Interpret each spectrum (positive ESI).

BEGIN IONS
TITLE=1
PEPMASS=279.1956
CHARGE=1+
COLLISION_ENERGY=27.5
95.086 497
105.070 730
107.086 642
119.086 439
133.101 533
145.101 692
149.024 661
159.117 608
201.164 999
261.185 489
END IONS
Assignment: The ion is C17H27O3+.
Assigned peaks: m/z 95.086 C7H11+ (loss of C10H16O3); m/z 105.070 C8H9+ (loss of C9H18O3); m/z 107.086 C8H11+ (loss of C9H16O3); m/z 119.086 C9H11+ (loss of C8H16O3); m/z 133.101 C10H13+ (loss of C7H14O3); m/z 145.101 C11H13+ (loss of C6H14O3); m/z 159.117 C12H15+ (loss of C5H12O3); m/z 201.164 C15H21+ (loss of C2H6O3); m/z 261.185 C17H25O2+ (loss of H2O)

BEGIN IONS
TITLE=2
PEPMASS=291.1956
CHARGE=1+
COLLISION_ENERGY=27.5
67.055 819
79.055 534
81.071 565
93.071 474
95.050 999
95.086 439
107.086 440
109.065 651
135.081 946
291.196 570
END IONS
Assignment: The ion is C18H27O3+.
Assigned peaks: m/z 67.055 C5H7+; m/z 79.055 C6H7+; m/z 81.071 C6H9+; m/z 93.071 C7H9+ (loss of C11H18O3); m/z 95.050 C6H7O+ (loss of C12H20O2); m/z 95.086 C7H11+ (loss of C11H16O3); m/z 107.086 C8H11+ (loss of C10H16O3); m/z 109.065 C7H9O+ (loss of C11H18O2); m/z 135.081 C9H11O+ (loss of C9H16O2); m/z 291.196 precursor

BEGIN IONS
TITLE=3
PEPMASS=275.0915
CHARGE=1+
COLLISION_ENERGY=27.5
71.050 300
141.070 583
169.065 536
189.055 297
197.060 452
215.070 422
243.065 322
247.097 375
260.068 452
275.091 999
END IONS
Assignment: Formula C15H14O5 ([M+H]+), rings plus double bonds: 9. No structure assigned.
Assigned peaks: m/z 71.050 C4H7O+; m/z 141.070 C11H9+ (loss of C4H6O5); m/z 169.065 C12H9O+ (loss of C3H6O4); m/z 189.055 C11H9O3+ (loss of C4H6O2); m/z 197.060 C13H9O2+ (loss of C2H6O3); m/z 215.070 C13H11O3+ (loss of C2H4O2); m/z 243.065 C14H11O4+ (loss of CH4O); m/z 247.097 C14H15O4+ (loss of CO); m/z 260.068 C14H12O5+•; m/z 275.091 precursor

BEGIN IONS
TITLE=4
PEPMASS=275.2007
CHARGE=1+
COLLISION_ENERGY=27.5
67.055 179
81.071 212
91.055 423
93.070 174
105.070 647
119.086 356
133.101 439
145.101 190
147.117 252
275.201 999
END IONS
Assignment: The ion is C18H27O2+. Likely class: Fatty Acyls.
Assigned peaks: m/z 67.055 C5H7+; m/z 81.071 C6H9+ (loss of C12H18O2); m/z 91.055 C7H7+ (loss of C11H20O2); m/z 93.070 C7H9+ (loss of C11H18O2); m/z 105.070 C8H9+ (loss of C10H18O2); m/z 119.086 C9H11+ (loss of C9H16O2); m/z 133.101 C10H13+ (loss of C8H14O2); m/z 145.101 C11H13+ (loss of C7H14O2); m/z 147.117 C11H15+ (loss of C7H12O2); m/z 275.201 precursor

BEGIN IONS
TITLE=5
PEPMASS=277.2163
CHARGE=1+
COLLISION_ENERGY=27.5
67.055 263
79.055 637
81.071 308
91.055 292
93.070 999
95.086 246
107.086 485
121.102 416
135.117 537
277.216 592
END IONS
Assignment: The ion is C18H29O2+.
Assigned peaks: m/z 67.055 C5H7+; m/z 79.055 C6H7+ (loss of C12H22O2); m/z 81.071 C6H9+ (loss of C12H20O2); m/z 91.055 C7H7+ (loss of C11H22O2); m/z 93.070 C7H9+ (loss of C11H20O2); m/z 95.086 C7H11+ (loss of C11H18O2); m/z 107.086 C8H11+ (loss of C10H18O2); m/z 121.102 C9H13+ (loss of C9H16O2); m/z 135.117 C10H15+ (loss of C8H14O2); m/z 277.216 precursor

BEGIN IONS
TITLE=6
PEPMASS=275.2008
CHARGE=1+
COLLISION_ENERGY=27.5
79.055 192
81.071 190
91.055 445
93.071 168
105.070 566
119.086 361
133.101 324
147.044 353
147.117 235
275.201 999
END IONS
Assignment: The ion is C18H27O2+. Likely class: Fatty Acyls.
Assigned peaks: m/z 79.055 C6H7+ (loss of C12H20O2); m/z 81.071 C6H9+ (loss of C12H18O2); m/z 91.055 C7H7+ (loss of C11H20O2); m/z 93.071 C7H9+ (loss of C11H18O2); m/z 105.070 C8H9+ (loss of C10H18O2); m/z 119.086 C9H11+ (loss of C9H16O2); m/z 133.101 C10H13+ (loss of C8H14O2); m/z 147.044 C9H7O2+ (loss of C9H20); m/z 147.117 C11H15+ (loss of C7H12O2); m/z 275.201 precursor

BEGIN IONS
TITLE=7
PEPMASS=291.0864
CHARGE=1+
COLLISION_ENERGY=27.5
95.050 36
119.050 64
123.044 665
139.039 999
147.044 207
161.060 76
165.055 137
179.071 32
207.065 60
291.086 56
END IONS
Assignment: [M+H]+ of epicatechin (C15H14O6); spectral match. Oc1cc(O)c2c(c1)OC(c1ccc(O)c(O)c1)C(O)C2 Alternative with the same formula: 3`,4,4`,5,7-Pentahydroxyflavan (Oc1cc(O)c2c(c1)OC(c1ccc(O)c(O)c1)CC2O).
Assigned peaks: m/z 95.050 C6H7O+ (loss of C9H8O5); m/z 119.050 C8H7O+ (loss of C7H8O5); m/z 123.044 C7H7O2+ (loss of C8H8O4); m/z 139.039 C7H7O3+ (loss of C8H8O3); m/z 147.044 C9H7O2+ (loss of C6H8O4); m/z 161.060 C10H9O2+ (loss of C5H6O4); m/z 165.055 C9H9O3+ (loss of C6H6O3); m/z 179.071 C10H11O3+ (loss of C5H4O3); m/z 207.065 C11H11O4+ (loss of C4H4O2); m/z 291.086 precursor

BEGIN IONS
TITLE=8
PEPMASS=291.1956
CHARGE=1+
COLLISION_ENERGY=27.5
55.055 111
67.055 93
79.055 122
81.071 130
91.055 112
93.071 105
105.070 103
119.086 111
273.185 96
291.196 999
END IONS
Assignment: The ion is C18H27O3+.
Assigned peaks: m/z 55.055 C4H7+; m/z 67.055 C5H7+; m/z 79.055 C6H7+; m/z 81.071 C6H9+; m/z 91.055 C7H7+; m/z 93.071 C7H9+ (loss of C11H18O3); m/z 105.070 C8H9+ (loss of C10H18O3); m/z 119.086 C9H11+ (loss of C9H16O3); m/z 273.185 C18H25O2+ (loss of H2O); m/z 291.196 precursor

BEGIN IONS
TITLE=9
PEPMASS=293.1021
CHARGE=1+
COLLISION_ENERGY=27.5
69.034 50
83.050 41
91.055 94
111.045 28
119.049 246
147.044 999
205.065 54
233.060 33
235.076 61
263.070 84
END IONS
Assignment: The ion is C15H17O6+. Likely class: Cinnamic acids and derivatives.
Assigned peaks: m/z 69.034 C4H5O+; m/z 83.050 C5H7O+; m/z 91.055 C7H7+; m/z 119.049 C8H7O+ (loss of C7H10O5); m/z 147.044 C9H7O2+ (loss of C6H10O4)

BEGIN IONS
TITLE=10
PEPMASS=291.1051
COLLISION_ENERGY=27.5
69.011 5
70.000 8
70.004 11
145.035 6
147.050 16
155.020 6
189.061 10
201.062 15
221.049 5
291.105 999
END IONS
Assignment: Unassigned.

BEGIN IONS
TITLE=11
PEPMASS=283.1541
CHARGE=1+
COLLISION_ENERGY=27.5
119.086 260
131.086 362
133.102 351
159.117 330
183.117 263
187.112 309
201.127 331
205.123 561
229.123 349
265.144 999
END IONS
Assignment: The ion is C15H23O5+.
Assigned peaks: m/z 119.086 C9H11+ (loss of C6H12O5); m/z 131.086 C10H11+ (loss of C5H12O5); m/z 133.102 C10H13+ (loss of C5H10O5); m/z 159.117 C12H15+ (loss of C3H8O5); m/z 183.117 C14H15+ (loss of CH8O5); m/z 187.112 C13H15O+ (loss of C2H8O4); m/z 201.127 C14H17O+ (loss of CH6O4); m/z 205.123 C13H17O2+ (loss of C2H6O3); m/z 229.123 C15H17O2+ (loss of 3 H2O); m/z 265.144 C15H21O4+ (loss of H2O)

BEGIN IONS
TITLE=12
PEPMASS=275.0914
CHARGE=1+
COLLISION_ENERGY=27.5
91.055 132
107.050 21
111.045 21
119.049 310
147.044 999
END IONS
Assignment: The ion is C15H15O5+. Likely class: Cinnamic acids and derivatives.
Assigned peaks: m/z 91.055 C7H7+ (loss of C8H8O5); m/z 119.049 C8H7O+ (loss of C7H8O4); m/z 147.044 C9H7O2+ (loss of C6H8O3)

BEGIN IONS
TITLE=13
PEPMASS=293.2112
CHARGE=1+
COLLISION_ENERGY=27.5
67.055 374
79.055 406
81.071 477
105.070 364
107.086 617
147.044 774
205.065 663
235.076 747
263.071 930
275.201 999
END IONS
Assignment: The ion is C18H29O3+.
Assigned peaks: m/z 67.055 C5H7+; m/z 79.055 C6H7+; m/z 81.071 C6H9+; m/z 105.070 C8H9+ (loss of C10H20O3); m/z 107.086 C8H11+ (loss of C10H18O3); m/z 147.044 C9H7O2+ (loss of C9H22O); m/z 275.201 C18H27O2+ (loss of H2O)

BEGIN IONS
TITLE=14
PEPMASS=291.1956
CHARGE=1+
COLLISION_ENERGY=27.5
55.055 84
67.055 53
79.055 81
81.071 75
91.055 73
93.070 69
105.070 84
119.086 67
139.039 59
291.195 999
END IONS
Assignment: The ion is C18H27O3+.
Assigned peaks: m/z 55.055 C4H7+; m/z 67.055 C5H7+; m/z 79.055 C6H7+; m/z 81.071 C6H9+; m/z 91.055 C7H7+; m/z 93.070 C7H9+ (loss of C11H18O3); m/z 105.070 C8H9+ (loss of C10H18O3); m/z 119.086 C9H11+ (loss of C9H16O3); m/z 139.039 C7H7O3+ (loss of C11H20); m/z 291.195 precursor

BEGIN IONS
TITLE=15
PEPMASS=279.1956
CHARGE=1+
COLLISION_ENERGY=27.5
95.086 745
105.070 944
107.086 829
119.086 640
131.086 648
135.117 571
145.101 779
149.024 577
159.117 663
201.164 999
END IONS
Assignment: The ion is C17H27O3+.
Assigned peaks: m/z 95.086 C7H11+ (loss of C10H16O3); m/z 105.070 C8H9+ (loss of C9H18O3); m/z 107.086 C8H11+ (loss of C9H16O3); m/z 119.086 C9H11+ (loss of C8H16O3); m/z 131.086 C10H11+ (loss of C7H16O3); m/z 135.117 C10H15+ (loss of C7H12O3); m/z 145.101 C11H13+ (loss of C6H14O3); m/z 159.117 C12H15+ (loss of C5H12O3); m/z 201.164 C15H21+ (loss of C2H6O3)

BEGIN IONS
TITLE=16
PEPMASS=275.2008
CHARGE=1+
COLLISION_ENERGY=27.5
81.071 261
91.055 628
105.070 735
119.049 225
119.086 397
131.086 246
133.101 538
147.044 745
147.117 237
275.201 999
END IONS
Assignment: The ion is C18H27O2+. Likely class: Fatty Acyls.
Assigned peaks: m/z 81.071 C6H9+ (loss of C12H18O2); m/z 91.055 C7H7+ (loss of C11H20O2); m/z 105.070 C8H9+ (loss of C10H18O2); m/z 119.049 C8H7O+ (loss of C10H20O); m/z 119.086 C9H11+ (loss of C9H16O2); m/z 131.086 C10H11+ (loss of C8H16O2); m/z 133.101 C10H13+ (loss of C8H14O2); m/z 147.044 C9H7O2+ (loss of C9H20); m/z 147.117 C11H15+ (loss of C7H12O2); m/z 275.201 precursor

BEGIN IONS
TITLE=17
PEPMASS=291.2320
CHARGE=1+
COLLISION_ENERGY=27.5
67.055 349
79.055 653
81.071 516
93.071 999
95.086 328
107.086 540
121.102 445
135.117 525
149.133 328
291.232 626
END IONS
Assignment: The ion is C19H31O2+. Likely class: Fatty Acyls.
Assigned peaks: m/z 67.055 C5H7+; m/z 79.055 C6H7+; m/z 81.071 C6H9+; m/z 93.071 C7H9+ (loss of C12H22O2); m/z 95.086 C7H11+ (loss of C12H20O2); m/z 107.086 C8H11+ (loss of C11H20O2); m/z 121.102 C9H13+ (loss of C10H18O2); m/z 135.117 C10H15+ (loss of C9H16O2); m/z 149.133 C11H17+ (loss of C8H14O2); m/z 291.232 precursor

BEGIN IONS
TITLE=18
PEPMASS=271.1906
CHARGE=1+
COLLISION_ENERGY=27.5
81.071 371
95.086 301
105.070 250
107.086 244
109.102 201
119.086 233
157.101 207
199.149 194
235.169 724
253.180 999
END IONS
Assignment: The ion is C15H27O4+.
Assigned peaks: m/z 81.071 C6H9+ (loss of C9H18O4); m/z 95.086 C7H11+ (loss of C8H16O4); m/z 105.070 C8H9+ (loss of C7H18O4); m/z 107.086 C8H11+ (loss of C7H16O4); m/z 109.102 C8H13+ (loss of C7H14O4); m/z 119.086 C9H11+ (loss of C6H16O4); m/z 157.101 C12H13+ (loss of C3H14O4); m/z 199.149 C15H19+ (loss of H8O4); m/z 235.169 C15H23O2+ (loss of 2 H2O); m/z 253.180 C15H25O3+ (loss of H2O)

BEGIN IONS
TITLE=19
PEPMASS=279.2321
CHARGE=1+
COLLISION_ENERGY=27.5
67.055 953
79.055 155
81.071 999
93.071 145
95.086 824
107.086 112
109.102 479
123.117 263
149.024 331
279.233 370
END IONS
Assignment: The ion is C18H31O2+. Likely class: Fatty Acyls.
Assigned peaks: m/z 67.055 C5H7+; m/z 79.055 C6H7+; m/z 81.071 C6H9+ (loss of C12H22O2); m/z 93.071 C7H9+ (loss of C11H22O2); m/z 95.086 C7H11+ (loss of C11H20O2); m/z 107.086 C8H11+ (loss of C10H20O2); m/z 109.102 C8H13+ (loss of C10H18O2); m/z 123.117 C9H15+ (loss of C9H16O2); m/z 279.233 precursor

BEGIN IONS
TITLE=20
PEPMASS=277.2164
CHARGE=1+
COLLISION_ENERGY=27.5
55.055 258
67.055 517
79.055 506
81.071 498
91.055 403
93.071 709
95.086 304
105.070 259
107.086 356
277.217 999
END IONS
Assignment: The ion is C18H29O2+.
Assigned peaks: m/z 55.055 C4H7+; m/z 67.055 C5H7+; m/z 79.055 C6H7+ (loss of C12H22O2); m/z 81.071 C6H9+ (loss of C12H20O2); m/z 91.055 C7H7+ (loss of C11H22O2); m/z 93.071 C7H9+ (loss of C11H20O2); m/z 95.086 C7H11+ (loss of C11H18O2); m/z 105.070 C8H9+ (loss of C10H20O2); m/z 107.086 C8H11+ (loss of C10H18O2); m/z 277.217 precursor

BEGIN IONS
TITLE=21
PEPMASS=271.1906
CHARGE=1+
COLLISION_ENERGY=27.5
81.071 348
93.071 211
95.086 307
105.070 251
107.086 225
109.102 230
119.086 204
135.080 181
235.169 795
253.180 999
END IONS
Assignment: The ion is C15H27O4+.
Assigned peaks: m/z 81.071 C6H9+ (loss of C9H18O4); m/z 93.071 C7H9+ (loss of C8H18O4); m/z 95.086 C7H11+ (loss of C8H16O4); m/z 105.070 C8H9+ (loss of C7H18O4); m/z 107.086 C8H11+ (loss of C7H16O4); m/z 109.102 C8H13+ (loss of C7H14O4); m/z 119.086 C9H11+ (loss of C6H16O4); m/z 135.080 C9H11O+ (loss of C6H16O3); m/z 235.169 C15H23O2+ (loss of 2 H2O); m/z 253.180 C15H25O3+ (loss of H2O)

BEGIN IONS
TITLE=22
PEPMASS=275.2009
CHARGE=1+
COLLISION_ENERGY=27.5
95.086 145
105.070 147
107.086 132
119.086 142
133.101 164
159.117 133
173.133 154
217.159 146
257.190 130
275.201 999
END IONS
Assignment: The ion is C18H27O2+. Likely class: Fatty Acyls.
Assigned peaks: m/z 95.086 C7H11+ (loss of C11H16O2); m/z 105.070 C8H9+ (loss of C10H18O2); m/z 107.086 C8H11+ (loss of C10H16O2); m/z 119.086 C9H11+ (loss of C9H16O2); m/z 133.101 C10H13+ (loss of C8H14O2); m/z 159.117 C12H15+ (loss of C6H12O2); m/z 173.133 C13H17+ (loss of C5H10O2); m/z 217.159 C15H21O+ (loss of C3H6O); m/z 257.190 C18H25O+ (loss of H2O); m/z 275.201 precursor

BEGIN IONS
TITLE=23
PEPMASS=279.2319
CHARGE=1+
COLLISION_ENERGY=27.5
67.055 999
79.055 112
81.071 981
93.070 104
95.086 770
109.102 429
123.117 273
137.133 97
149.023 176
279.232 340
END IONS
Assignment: The ion is C18H31O2+. Likely class: Fatty Acyls.
Assigned peaks: m/z 67.055 C5H7+; m/z 79.055 C6H7+; m/z 81.071 C6H9+ (loss of C12H22O2); m/z 93.070 C7H9+ (loss of C11H22O2); m/z 95.086 C7H11+ (loss of C11H20O2); m/z 109.102 C8H13+ (loss of C10H18O2); m/z 123.117 C9H15+ (loss of C9H16O2); m/z 137.133 C10H17+ (loss of C8H14O2); m/z 279.232 precursor

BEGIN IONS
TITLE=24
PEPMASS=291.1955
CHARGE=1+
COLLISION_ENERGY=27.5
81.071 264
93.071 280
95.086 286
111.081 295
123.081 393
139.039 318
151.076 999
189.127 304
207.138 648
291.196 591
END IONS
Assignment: The ion is C18H27O3+.
Assigned peaks: m/z 81.071 C6H9+; m/z 93.071 C7H9+ (loss of C11H18O3); m/z 95.086 C7H11+ (loss of C11H16O3); m/z 111.081 C7H11O+ (loss of C11H16O2); m/z 123.081 C8H11O+ (loss of C10H16O2); m/z 139.039 C7H7O3+ (loss of C11H20); m/z 151.076 C9H11O2+ (loss of C9H16O); m/z 189.127 C13H17O+ (loss of C5H10O2); m/z 207.138 C13H19O2+ (loss of C5H8O); m/z 291.196 precursor

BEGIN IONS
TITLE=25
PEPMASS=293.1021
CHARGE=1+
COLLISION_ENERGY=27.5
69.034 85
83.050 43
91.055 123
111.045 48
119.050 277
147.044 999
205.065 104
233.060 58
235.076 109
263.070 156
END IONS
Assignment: The ion is C15H17O6+. Likely class: Cinnamic acids and derivatives.
Assigned peaks: m/z 69.034 C4H5O+; m/z 83.050 C5H7O+; m/z 91.055 C7H7+; m/z 111.045 C6H7O2+ (loss of C9H10O4); m/z 119.050 C8H7O+ (loss of C7H10O5); m/z 147.044 C9H7O2+ (loss of C6H10O4)

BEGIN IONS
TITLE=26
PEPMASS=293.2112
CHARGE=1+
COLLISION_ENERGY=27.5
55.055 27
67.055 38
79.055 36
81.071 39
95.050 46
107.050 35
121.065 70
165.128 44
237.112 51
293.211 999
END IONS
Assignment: The ion is C18H29O3+.
Assigned peaks: m/z 55.055 C4H7+; m/z 67.055 C5H7+; m/z 79.055 C6H7+; m/z 81.071 C6H9+; m/z 95.050 C6H7O+ (loss of C12H22O2); m/z 107.050 C7H7O+ (loss of C11H22O2); m/z 121.065 C8H9O+ (loss of C10H20O2); m/z 165.128 C11H17O+ (loss of C7H12O2); m/z 293.211 precursor
Candidates for C18H28O3 [M+H]+, with the chance of each: 0.19 8-[5-[(E)-hex-1-enyl]furan-2-yl]octanoic acid, CCCCC=Cc1ccc(CCCCCCCC(=O)O)o1; 0.07 CCCCCc1ccc(C=CCCCCCCC(=O)O)o1 (in silico); 0.74 other

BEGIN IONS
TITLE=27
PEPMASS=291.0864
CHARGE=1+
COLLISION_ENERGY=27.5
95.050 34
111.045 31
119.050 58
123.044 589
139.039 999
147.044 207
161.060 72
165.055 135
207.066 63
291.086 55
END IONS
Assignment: Neutral formula C15H14O6 ([M+H]+); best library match epicatechin, SMILES c1cc(O)c(O)cc1C1Oc2cc(O)cc(O)c2CC1O. Alternative with the same formula: 3`,4,4`,5,7-Pentahydroxyflavan (Oc1cc(O)c2c(c1)OC(c1ccc(O)c(O)c1)CC2O).
Assigned peaks: m/z 95.050 C6H7O+ (loss of C9H8O5); m/z 111.045 C6H7O2+ (loss of C9H8O4); m/z 119.050 C8H7O+ (loss of C7H8O5); m/z 123.044 C7H7O2+ (loss of C8H8O4); m/z 139.039 C7H7O3+ (loss of C8H8O3); m/z 147.044 C9H7O2+ (loss of C6H8O4); m/z 161.060 C10H9O2+ (loss of C5H6O4); m/z 165.055 C9H9O3+ (loss of C6H6O3); m/z 207.066 C11H11O4+ (loss of C4H4O2); m/z 291.086 precursor

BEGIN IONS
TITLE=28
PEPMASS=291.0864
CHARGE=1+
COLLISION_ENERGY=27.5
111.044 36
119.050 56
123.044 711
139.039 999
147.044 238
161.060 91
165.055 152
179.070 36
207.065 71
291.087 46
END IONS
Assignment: Neutral formula C15H14O6 ([M+H]+); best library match epicatechin, SMILES Oc1cc(O)c2c(c1)OC(c1ccc(O)c(O)c1)C(O)C2. The isomer 3`,4,4`,5,7-Pentahydroxyflavan (Oc1cc(O)c2c(c1)OC(c1ccc(O)c(O)c1)CC2O) fits about as well. (Flavonoids).
Assigned peaks: m/z 111.044 C6H7O2+ (loss of C9H8O4); m/z 119.050 C8H7O+ (loss of C7H8O5); m/z 123.044 C7H7O2+ (loss of C8H8O4); m/z 139.039 C7H7O3+ (loss of C8H8O3); m/z 147.044 C9H7O2+ (loss of C6H8O4); m/z 161.060 C10H9O2+ (loss of C5H6O4); m/z 165.055 C9H9O3+ (loss of C6H6O3); m/z 179.070 C10H11O3+ (loss of C5H4O3); m/z 207.065 C11H11O4+ (loss of C4H4O2); m/z 291.087 precursor

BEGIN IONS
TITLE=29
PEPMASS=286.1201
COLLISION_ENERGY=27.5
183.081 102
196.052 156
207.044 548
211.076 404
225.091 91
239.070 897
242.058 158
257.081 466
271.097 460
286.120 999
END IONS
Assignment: Unknown.

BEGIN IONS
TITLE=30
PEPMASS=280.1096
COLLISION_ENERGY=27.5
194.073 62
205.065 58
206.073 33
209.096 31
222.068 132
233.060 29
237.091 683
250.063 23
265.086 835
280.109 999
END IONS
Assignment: Not annotated.

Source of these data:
Source given for the study: Laurus nobilis
MS platform: Q Exactive
Study: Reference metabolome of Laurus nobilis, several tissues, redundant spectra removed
